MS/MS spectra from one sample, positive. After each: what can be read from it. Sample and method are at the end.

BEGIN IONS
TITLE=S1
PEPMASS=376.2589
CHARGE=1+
69.0710 2 C5H9+
105.0705 21 C8H9+
106.0737 2
115.0757 4 C6H11O2+
139.0755 2 C8H11O2+
147.0805 3 C10H11O+
155.0704 2 C8H11O3+
183.0657 2
209.1297 2 C11H17N2O2+
292.2022 2 C16H26N3O2+
293.1851 4
302.1863 5 C17H24N3O2+
358.2485 1 C21H32N3O2+
376.2594 100 precursor
END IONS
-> Ion formula probably C21H34N3O3+. Confidence 0.82. Observed at 954 s.

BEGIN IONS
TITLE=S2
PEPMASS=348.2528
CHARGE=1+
81.0342 36 C5H5O+
95.0500 46 C6H7O+
95.0864 65 C7H11+
105.0705 40 C8H9+
107.0858 30 C8H11+
109.1018 100 C8H13+
121.1016 29 C9H13+
133.1014 29 C10H13+
151.1118 47 C10H15O+
159.0806 54 C11H11O+
161.0963 34 C11H13O+
175.1121 86 C12H15O+
217.1226 37 C14H17O2+
277.2167 47 C18H29O2+
END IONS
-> Ion formula C21H34NO3+; adduct and structure open. Confidence 1.00. Observed at 955 s.

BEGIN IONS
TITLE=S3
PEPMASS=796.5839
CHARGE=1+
57.0710 63 C4H9+
67.0553 49 C5H7+
71.0866 74 C5H11+
73.0294 65 C3H5O2+
81.0708 67 C6H9+
83.0864 50 C6H11+
85.1020 56 C6H13+
93.0707 40 C7H9+
95.0863 88 C7H11+
97.1019 43 C7H13+
109.1016 45 C8H13+
119.0860 41 C9H11+
655.5652 100 C43H75O4+
656.5687 61
END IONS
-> Lipid: PE 40:4 (C45H82NO8P, [M+H]+). Observed at 955 s.

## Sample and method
Source: Fusarium fujikuroi
MS platform: Q Exactive
Study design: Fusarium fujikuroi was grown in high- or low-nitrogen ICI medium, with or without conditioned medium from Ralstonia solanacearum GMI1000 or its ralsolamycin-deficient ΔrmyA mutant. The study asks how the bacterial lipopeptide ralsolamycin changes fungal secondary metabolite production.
Run details: treatment: unconditioned medium control; material: culture extract; medium: high-nitrogen ICI medium (60 mM NH4NO3)
Title: Fusarium
MassIVE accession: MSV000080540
